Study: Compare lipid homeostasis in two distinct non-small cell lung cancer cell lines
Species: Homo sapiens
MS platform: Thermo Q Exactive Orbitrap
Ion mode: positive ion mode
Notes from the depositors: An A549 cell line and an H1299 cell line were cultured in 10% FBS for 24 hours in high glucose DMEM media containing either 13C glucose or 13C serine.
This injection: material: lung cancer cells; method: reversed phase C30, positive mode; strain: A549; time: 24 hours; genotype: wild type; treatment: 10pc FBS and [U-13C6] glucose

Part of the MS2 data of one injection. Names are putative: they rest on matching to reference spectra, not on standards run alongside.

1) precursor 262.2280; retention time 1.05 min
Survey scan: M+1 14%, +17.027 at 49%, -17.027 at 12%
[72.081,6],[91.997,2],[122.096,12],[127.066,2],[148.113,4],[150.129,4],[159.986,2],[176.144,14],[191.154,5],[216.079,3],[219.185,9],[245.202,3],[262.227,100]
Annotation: Best formula C16H27N3 as [M+H]+; not identified further.
Peak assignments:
  262.227: C16H28N3+ (precursor)
  245.202: C16H25N2+
  219.185: C14H23N2+
  191.154: C12H19N2+
  176.144: C12H18N+
  148.113: C10H14N+
  122.096: C8H12N+
  72.081: C4H10N+

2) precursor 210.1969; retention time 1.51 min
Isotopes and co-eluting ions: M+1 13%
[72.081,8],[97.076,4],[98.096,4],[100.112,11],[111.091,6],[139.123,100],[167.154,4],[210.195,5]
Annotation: Composition C12H24N3+; not identified further. Estimated probability 0.98.
Peak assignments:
  210.195: C12H24N3+ (precursor)
  167.154: C10H19N2+
  139.123: C8H15N2+
  111.091: C6H11N2+
  100.112: C6H14N+
  97.076: C5H9N2+
  72.081: C4H10N+

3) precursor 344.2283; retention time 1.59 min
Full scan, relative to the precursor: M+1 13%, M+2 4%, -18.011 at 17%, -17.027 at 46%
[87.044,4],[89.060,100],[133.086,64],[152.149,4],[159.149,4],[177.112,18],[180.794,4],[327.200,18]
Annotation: [M+NH4]+ of C14H30O8: heptaethylene glycol, OCCOCCOCCOCCOCCOCCOCCO. Estimated probability 0.95.
Possible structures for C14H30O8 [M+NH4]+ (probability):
  heptaethylene glycol, OCCOCCOCCOCCOCCOCCOCCO 95%
  other 5%
Peak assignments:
  327.200: C14H31O8+
  177.112: C8H17O4+ (piece *CCOCCOCCOCCO)
  133.086: C6H13O3+ (piece *CCOCCOCCO)
  89.060: C4H9O2+ (piece *CCOCCO)

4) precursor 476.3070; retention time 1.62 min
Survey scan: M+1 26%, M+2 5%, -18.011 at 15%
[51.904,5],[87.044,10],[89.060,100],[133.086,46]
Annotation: [M+NH4]+ of C20H42O11: decaethylene glycol, OCCOCCOCCOCCOCCOCCOCCOCCOCCOCCO. Likely class: Organooxygen compounds. Estimated probability 0.91.
Possible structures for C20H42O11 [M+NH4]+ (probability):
  decaethylene glycol, OCCOCCOCCOCCOCCOCCOCCOCCOCCOCCO 91%
  other 9%
Peak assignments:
  133.086: C6H13O3+ (piece *CCOCCOCCO)
  89.060: C4H9O2+ (piece *CCOCCO)
  87.044: C4H7O2+

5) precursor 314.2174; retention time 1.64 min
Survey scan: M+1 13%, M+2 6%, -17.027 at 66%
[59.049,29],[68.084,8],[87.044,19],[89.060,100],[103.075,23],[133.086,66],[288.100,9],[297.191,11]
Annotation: Ion C13H32NO7+, likely [M+NH4]+ of C13H28O7; structure open. Estimated probability 0.97.
Possible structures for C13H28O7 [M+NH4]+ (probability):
  hexaethylene glycol monomethyl ether, COCCOCCOCCOCCOCCOCCO 30%
  OCCCOCCOCCOCCOCCOCCO 25%
  CC(O)COCCOCCOCCOCCOCCO 7%
  other 38%
Peak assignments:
  297.191: C13H29O7+
  133.086: C6H13O3+
  103.075: C5H11O2+
  89.060: C4H9O2+
  87.044: C4H7O2+
  59.049: C3H7O+

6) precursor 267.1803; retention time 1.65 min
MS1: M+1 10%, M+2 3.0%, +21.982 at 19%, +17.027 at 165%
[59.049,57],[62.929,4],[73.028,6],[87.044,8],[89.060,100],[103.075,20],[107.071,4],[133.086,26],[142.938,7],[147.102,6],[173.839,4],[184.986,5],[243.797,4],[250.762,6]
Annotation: Ion C12H27O6+, likely [M+H]+ of C12H26O6; structure open. Estimated probability 0.98.
Possible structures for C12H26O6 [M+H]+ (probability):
  CC(O)COCCOCCOCCOCC(C)O 8%
  CC(CO)OCCOCCOCCOC(C)CO 5%
  OCCCOCCOCCOCCOCCCO 5%
  CC(CO)OCC(C)OCCOCCOCCO (in silico) 4%
  CC(O)COC(C)COCCOCCOCCO (in silico) 3%
  other 75%
Peak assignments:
  147.102: C7H15O3+
  133.086: C6H13O3+
  107.071: C4H11O3+
  103.075: C5H11O2+
  89.060: C4H9O2+
  87.044: C4H7O2+
  73.028: C3H5O2+
  59.049: C3H7O+

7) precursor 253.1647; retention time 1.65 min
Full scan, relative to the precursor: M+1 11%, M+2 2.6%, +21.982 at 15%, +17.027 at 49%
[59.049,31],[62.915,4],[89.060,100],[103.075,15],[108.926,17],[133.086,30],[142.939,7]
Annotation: Ion C11H25O6+, likely [M+H]+ of C11H24O6; structure open. Likely class: Organooxygen compounds. Estimated probability 0.96.
Possible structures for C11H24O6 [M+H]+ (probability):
  CC(CO)OCCOCCOCCOCCO (in silico) 11%
  other 89%
Peak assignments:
  133.086: C6H13O3+
  103.075: C5H11O2+
  89.060: C4H9O2+
  59.049: C3H7O+

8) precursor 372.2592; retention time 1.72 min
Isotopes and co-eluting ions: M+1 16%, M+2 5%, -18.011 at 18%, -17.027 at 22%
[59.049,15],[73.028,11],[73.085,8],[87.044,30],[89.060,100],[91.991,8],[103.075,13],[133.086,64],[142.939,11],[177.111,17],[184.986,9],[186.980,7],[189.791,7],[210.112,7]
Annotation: Ion C16H38NO8+, likely [M+NH4]+ of C16H34O8; structure open. Estimated probability 0.91.
Possible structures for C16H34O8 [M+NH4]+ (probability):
  CCOCCOCCOCCOCCOCCOCCOCCO 30%
  other 70%
Peak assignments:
  177.111: C8H17O4+
  133.086: C6H13O3+
  103.075: C5H11O2+
  89.060: C4H9O2+
  87.044: C4H7O2+
  73.028: C3H5O2+
  59.049: C3H7O+

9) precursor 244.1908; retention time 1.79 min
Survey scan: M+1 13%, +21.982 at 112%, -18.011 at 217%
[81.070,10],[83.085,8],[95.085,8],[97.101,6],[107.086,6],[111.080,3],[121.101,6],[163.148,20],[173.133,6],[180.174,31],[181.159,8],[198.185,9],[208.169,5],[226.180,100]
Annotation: Ion C13H26NO3+, likely [M+H]+ of C13H25NO3; structure open. Likely class: Fatty Acyls. Estimated probability 0.99.
Possible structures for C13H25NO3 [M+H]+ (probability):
  13-amino-13-oxotridecanoic acid, NC(=O)CCCCCCCCCCCC(=O)O (in silico) 21%
  other 79%
Peak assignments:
  226.180: C13H24NO2+
  208.169: C13H22NO+
  198.185: C12H24NO+
  181.159: C12H21O+
  180.174: C12H22N+
  173.133: C13H17+
  163.148: C12H19+
  121.101: C9H13+
  107.086: C8H11+
  97.101: C7H13+
  95.085: C7H11+
  83.085: C6H11+
  81.070: C6H9+

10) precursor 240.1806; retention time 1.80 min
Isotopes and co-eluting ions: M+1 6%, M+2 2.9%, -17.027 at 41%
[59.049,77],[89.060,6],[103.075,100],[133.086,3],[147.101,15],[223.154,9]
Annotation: [M+NH4]+ of C10H22O5: Tetraglyme, COCCOCCOCCOCCOC. Likely class: Organooxygen compounds. Estimated probability 0.99.
Possible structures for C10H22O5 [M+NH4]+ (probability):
  Tetraglyme, COCCOCCOCCOCCOC 99%
  other 1%
Peak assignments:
  223.154: C10H23O5+
  147.101: C7H15O3+ (piece *CCOCCOCCOC)
  103.075: C5H11O2+ (piece *CCOCCOC)
  89.060: C4H9O2+ (piece *COCCOC)
  59.049: C3H7O+

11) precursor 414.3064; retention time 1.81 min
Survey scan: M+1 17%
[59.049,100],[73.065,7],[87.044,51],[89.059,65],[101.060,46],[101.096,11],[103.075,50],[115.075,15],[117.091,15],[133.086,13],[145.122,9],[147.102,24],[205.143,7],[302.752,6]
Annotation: Ion C19H44NO8+, likely [M+NH4]+ of C19H40O8; structure open. Likely class: Organooxygen compounds. Estimated probability 0.95.
Possible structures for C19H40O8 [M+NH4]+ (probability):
  CC(CO)OCC(C)OCC(C)OCC(C)OCC(C)OCCOCCO (in silico) 8%
  CC(O)COC(C)COC(C)COC(C)COC(C)COCCOCCO (in silico) 3%
  other 89%
Peak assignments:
  205.143: C10H21O4+
  147.102: C7H15O3+
  145.122: C8H17O2+
  133.086: C6H13O3+
  117.091: C6H13O2+
  115.075: C6H11O2+
  103.075: C5H11O2+
  101.096: C6H13O+
  101.060: C5H9O2+
  89.059: C4H9O2+
  87.044: C4H7O2+
  73.065: C4H9O+
  59.049: C3H7O+

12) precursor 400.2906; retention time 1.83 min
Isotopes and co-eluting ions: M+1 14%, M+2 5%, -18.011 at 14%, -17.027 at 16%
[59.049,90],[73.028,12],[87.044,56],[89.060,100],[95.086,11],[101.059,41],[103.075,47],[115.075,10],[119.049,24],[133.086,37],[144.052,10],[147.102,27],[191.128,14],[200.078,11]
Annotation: Ion C18H42NO8+, likely [M+NH4]+ of C18H38O8; structure open. Estimated probability 0.95.
Peak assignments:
  191.128: C9H19O4+
  147.102: C7H15O3+
  133.086: C6H13O3+
  119.049: C8H7O+
  115.075: C6H11O2+
  103.075: C5H11O2+
  101.059: C5H9O2+
  95.086: C7H11+
  89.060: C4H9O2+
  87.044: C4H7O2+
  73.028: C3H5O2+
  59.049: C3H7O+

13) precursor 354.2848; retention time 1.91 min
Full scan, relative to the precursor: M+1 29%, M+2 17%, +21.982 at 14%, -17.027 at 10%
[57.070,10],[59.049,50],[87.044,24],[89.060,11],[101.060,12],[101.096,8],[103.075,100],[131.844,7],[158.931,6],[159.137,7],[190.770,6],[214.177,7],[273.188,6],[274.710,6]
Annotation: Ion C17H40NO6+, likely [M+NH4]+ of C17H36O6; structure open. Estimated probability 0.92.
Possible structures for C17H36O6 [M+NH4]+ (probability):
  CCCCOCCOCCOCOCCOCCOCCCC 24%
  other 76%
Peak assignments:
  159.137: C9H19O2+
  103.075: C5H11O2+
  101.096: C6H13O+
  101.060: C5H9O2+
  89.060: C4H9O2+
  87.044: C4H7O2+
  59.049: C3H7O+
  57.070: C4H9+

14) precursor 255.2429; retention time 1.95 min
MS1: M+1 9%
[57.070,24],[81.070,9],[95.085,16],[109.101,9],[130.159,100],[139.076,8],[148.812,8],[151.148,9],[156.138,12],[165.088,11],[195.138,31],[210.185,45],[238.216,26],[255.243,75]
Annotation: Composition C15H31N2O+; not identified further. Estimated probability 0.94.
Peak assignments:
  255.243: C15H31N2O+ (precursor)
  238.216: C15H28NO+
  210.185: C13H24NO+
  156.138: C9H18NO+
  151.148: C11H19+
  130.159: C8H20N+
  109.101: C8H13+
  95.085: C7H11+
  81.070: C6H9+
  57.070: C4H9+

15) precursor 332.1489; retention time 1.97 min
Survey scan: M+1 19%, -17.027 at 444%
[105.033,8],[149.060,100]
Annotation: [M+NH4]+ of C18H18O5: Diethylene glycol dibenzoate, O=C(OCCOCCOC(=O)c1ccccc1)c1ccccc1. Estimated probability 0.92.
Possible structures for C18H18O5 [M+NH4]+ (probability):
  Diethylene glycol dibenzoate, O=C(OCCOCCOC(=O)c1ccccc1)c1ccccc1 92%
  other 8%
Peak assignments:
  149.060: C9H9O2+ (piece *CCOC(=O)c1ccccc1)
  105.033: C7H5O+ benzoyl

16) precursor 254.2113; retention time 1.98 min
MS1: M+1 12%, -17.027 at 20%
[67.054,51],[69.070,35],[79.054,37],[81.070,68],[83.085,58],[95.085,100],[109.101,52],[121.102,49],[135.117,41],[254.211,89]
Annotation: Composition C15H28NO2+; not identified further. Estimated probability 1.00.
Peak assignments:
  254.211: C15H28NO2+ (precursor)
  135.117: C10H15+
  121.102: C9H13+
  109.101: C8H13+
  95.085: C7H11+
  83.085: C6H11+
  81.070: C6H9+
  79.054: C6H7+
  69.070: C5H9+
  67.054: C5H7+

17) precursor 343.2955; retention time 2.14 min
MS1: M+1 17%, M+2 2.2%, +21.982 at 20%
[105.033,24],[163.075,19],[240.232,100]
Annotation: Composition C19H39N2O3+; not identified further. Estimated probability 1.00.
Peak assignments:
  240.232: C15H30NO+
  163.075: C10H11O2+
  105.033: C7H5O+

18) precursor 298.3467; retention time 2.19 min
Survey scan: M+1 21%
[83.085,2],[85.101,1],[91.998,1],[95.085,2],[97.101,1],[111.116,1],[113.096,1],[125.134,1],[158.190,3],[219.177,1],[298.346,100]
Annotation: Composition C20H44N+; not identified further. Estimated probability 1.00.
Peak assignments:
  298.346: C20H44N+ (precursor)
  158.190: C10H24N+
  111.116: C8H15+
  97.101: C7H13+
  85.101: C6H13+
  83.085: C6H11+

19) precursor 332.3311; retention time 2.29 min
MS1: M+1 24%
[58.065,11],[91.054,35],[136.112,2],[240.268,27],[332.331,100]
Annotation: Composition C23H42N+; not identified further. Estimated probability 1.00.
Peak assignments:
  332.331: C23H42N+ (precursor)
  240.268: C16H34N+
  136.112: C9H14N+
  91.054: C7H7+
  58.065: C3H8N+

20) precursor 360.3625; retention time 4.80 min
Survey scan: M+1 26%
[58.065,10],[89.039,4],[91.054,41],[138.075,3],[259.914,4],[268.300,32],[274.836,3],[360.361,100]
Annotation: Composition C25H46N+; not identified further. Estimated probability 1.00.
Peak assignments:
  360.361: C25H46N+ (precursor)
  268.300: C18H38N+
  91.054: C7H7+
  89.039: C7H5+
  58.065: C3H8N+

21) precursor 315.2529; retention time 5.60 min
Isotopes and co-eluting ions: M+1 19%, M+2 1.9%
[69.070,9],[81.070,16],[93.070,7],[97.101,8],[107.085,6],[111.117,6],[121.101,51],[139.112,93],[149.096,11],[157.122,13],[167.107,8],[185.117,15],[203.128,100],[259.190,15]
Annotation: Level 2: Dibutyl sebacate | C18H34O4 | [M+H]+ | CCCCOC(=O)CCCCCCCCC(=O)OCCCC.
Peak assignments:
  259.190: C14H27O4+ (piece *OC(=O)CCCCCCCCC(=O)OCCCC)
  203.128: C10H19O4+
  185.117: C10H17O3+
  167.107: C10H15O2+
  157.122: C9H17O2+ (piece *CCCCC(=O)OCCCC)
  149.096: C10H13O+
  139.112: C9H15O+
  121.101: C9H13+
  111.117: C8H15+
  107.085: C8H11+
  97.101: C7H13+
  93.070: C7H9+
  81.070: C6H9+
  69.070: C5H9+

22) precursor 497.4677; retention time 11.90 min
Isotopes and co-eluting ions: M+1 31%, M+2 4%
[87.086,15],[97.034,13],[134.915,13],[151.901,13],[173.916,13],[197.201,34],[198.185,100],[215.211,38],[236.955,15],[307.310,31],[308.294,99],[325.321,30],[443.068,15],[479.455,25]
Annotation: Ion C30H61N2O3+, likely [M+H]+ of C30H60N2O3; structure open. Estimated probability 0.96.
Possible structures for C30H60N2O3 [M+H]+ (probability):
  N-[2-(decanoylamino)ethyl]-12-hydroxyoctadecanamide, CCCCCCCCCC(=O)NCCNC(=O)CCCCCCCCCCC(O)CCCCCC 48%
  other 52%
Peak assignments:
  479.455: C30H59N2O2+
  325.321: C20H41N2O+
  308.294: C20H38NO+
  307.310: C20H39N2+
  215.211: C12H27N2O+
  198.185: C12H24NO+
  197.201: C12H25N2+

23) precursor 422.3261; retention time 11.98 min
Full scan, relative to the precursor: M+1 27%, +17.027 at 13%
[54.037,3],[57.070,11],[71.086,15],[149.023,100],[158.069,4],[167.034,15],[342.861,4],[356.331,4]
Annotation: Ion C25H44NO4+, likely [M+NH4]+ of C25H40O4; structure open. Estimated probability 0.94.
Peak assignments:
  167.034: C8H7O4+
  149.023: C8H5O3+
  71.086: C5H11+
  57.070: C4H9+

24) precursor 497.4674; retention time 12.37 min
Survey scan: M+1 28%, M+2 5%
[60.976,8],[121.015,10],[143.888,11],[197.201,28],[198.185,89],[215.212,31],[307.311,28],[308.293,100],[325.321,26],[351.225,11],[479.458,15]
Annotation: Ion C30H61N2O3+, likely [M+H]+ of C30H60N2O3; structure open. Estimated probability 0.98.
Possible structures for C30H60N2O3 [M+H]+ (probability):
  N-[2-(decanoylamino)ethyl]-12-hydroxyoctadecanamide, CCCCCCCCCC(=O)NCCNC(=O)CCCCCCCCCCC(O)CCCCCC 48%
  other 52%
Peak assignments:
  479.458: C30H59N2O2+
  325.321: C20H41N2O+
  308.293: C20H38NO+
  307.311: C20H39N2+
  215.212: C12H27N2O+
  198.185: C12H24NO+
  197.201: C12H25N2+

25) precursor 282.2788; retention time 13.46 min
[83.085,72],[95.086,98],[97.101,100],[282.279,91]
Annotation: Composition C18H36NO+; not identified further. Estimated probability 1.00.
Peak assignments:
  282.279: C18H36NO+ (precursor)
  97.101: C7H13+
  95.086: C7H11+
  83.085: C6H11+

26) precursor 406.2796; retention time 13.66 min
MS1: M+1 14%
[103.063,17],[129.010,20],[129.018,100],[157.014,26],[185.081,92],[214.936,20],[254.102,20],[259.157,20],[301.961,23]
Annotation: Ion C20H40NO7+, likely [M+NH4]+ of C20H36O7; structure open. Estimated probability 0.95.
Possible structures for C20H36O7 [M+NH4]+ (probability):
  CCCCCCOC(=O)C(O)(CC(=O)OCCCC)CC(=O)OCCCC 28%
  CCCCCCOC(=O)CC(O)(CC(=O)OCCCC)C(=O)OCCCC (in silico) 15%
  tributyl 2-ethoxypropane-1,2,3-tricarboxylate, CCCCOC(=O)CC(CC(=O)OCCCC)(OCC)C(=O)OCCCC 4%
  other 53%
Peak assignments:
  185.081: C9H13O4+
  157.014: C6H5O5+
  129.018: C5H5O4+

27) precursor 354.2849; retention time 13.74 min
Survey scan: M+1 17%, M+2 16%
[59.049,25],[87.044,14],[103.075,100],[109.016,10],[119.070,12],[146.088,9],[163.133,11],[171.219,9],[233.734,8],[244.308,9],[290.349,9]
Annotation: Ion C17H40NO6+, likely [M+NH4]+ of C17H36O6; structure open. Likely class: Organooxygen compounds. Estimated probability 0.90.
Possible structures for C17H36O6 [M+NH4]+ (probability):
  CCCCOCCOCCOCOCCOCCOCCCC 24%
  other 76%
Peak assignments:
  163.133: C8H19O3+
  119.070: C5H11O3+
  103.075: C5H11O2+
  87.044: C4H7O2+
  59.049: C3H7O+

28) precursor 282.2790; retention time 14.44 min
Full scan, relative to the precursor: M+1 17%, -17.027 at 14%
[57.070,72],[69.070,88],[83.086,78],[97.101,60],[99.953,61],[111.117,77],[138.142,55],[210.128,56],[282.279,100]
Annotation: Composition C18H36NO+; not identified further. Estimated probability 0.99.
Peak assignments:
  282.279: C18H36NO+ (precursor)
  111.117: C8H15+
  97.101: C7H13+
  83.086: C6H11+
  69.070: C5H9+
  57.070: C4H9+

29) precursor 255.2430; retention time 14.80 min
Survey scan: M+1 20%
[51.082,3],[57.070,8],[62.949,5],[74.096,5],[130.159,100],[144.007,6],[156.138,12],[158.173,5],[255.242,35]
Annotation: Ion C15H31N2O+, likely [M+H]+ of C15H30N2O; structure open. Estimated probability 0.97.
Possible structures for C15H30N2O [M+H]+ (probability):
  1,1-dibutyl-3-cyclohexylurea, CCCCN(CCCC)C(=O)NC1CCCCC1 32%
  3-cyclohexyl-1,1-bis(2-methylpropyl)urea, CC(C)CN(CC(C)C)C(=O)NC1CCCCC1 17%
  other 51%
Peak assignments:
  255.242: C15H31N2O+ (precursor)
  156.138: C9H18NO+
  130.159: C8H20N+
  74.096: C4H12N+
  57.070: C4H9+

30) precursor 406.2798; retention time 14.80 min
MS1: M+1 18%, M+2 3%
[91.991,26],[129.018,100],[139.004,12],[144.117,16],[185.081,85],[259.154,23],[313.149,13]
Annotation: Ion C20H40NO7+, likely [M+NH4]+ of C20H36O7; structure open. Estimated probability 0.97.
Possible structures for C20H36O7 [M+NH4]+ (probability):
  CCCCCCOC(=O)C(O)(CC(=O)OCCCC)CC(=O)OCCCC 28%
  CCCCCCOC(=O)CC(O)(CC(=O)OCCCC)C(=O)OCCCC (in silico) 15%
  tributyl 2-ethoxypropane-1,2,3-tricarboxylate, CCCCOC(=O)CC(CC(=O)OCCCC)(OCC)C(=O)OCCCC 4%
  other 53%
Peak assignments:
  259.154: C13H23O5+
  185.081: C9H13O4+
  129.018: C5H5O4+

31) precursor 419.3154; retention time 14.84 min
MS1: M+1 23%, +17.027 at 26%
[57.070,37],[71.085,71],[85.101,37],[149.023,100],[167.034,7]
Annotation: C26H43O4+ fits the precursor and fragments; [M+H]+ of C26H42O4. Structure not assigned.
Peak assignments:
  167.034: C8H7O4+
  149.023: C8H5O3+
  85.101: C6H13+
  71.085: C5H11+
  57.070: C4H9+

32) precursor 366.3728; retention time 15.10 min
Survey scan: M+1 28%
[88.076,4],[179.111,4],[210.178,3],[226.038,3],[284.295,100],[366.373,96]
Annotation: Composition C24H48NO+; not identified further. Estimated probability 0.91.
Possible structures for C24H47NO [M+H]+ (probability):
  N-cyclohexyloctadecanamide, CCCCCCCCCCCCCCCCCC(=O)NC1CCCCC1 22%
  N-(3-ethylcyclobutyl)octadecanamide, CCCCCCCCCCCCCCCCCC(=O)NC1CC(CC)C1 5%
  other 73%
Peak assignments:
  366.373: C24H48NO+ (precursor)
  284.295: C18H38NO+
  88.076: C4H10NO+

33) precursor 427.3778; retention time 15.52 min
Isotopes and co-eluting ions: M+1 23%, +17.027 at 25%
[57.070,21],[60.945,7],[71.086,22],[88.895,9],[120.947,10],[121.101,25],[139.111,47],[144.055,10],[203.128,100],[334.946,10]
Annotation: Ion C26H51O4+, likely [M+H]+ of C26H50O4; structure open. Likely class: Fatty Acyls. Estimated probability 0.97.
Possible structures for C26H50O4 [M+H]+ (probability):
  bis (2ethylhexyl) sebacate, CCCCC(CC)COC(=O)CCCCCCCCC(=O)OCC(CC)CCCC 30%
  Dioctyl sebacate, CCCCCCCCOC(=O)CCCCCCCCC(=O)OCCCCCCCC 15%
  bis(6-methylheptyl) decanedioate, CC(C)CCCCCOC(=O)CCCCCCCCC(=O)OCCCCCC(C)C 5%
  bis(2,2,4-trimethylpentyl) decanedioate, CC(C)CC(C)(C)COC(=O)CCCCCCCCC(=O)OCC(C)(C)CC(C)C 3%
  other 47%
Peak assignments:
  203.128: C10H19O4+
  139.111: C9H15O+
  121.101: C9H13+
  71.086: C5H11+
  57.070: C4H9+
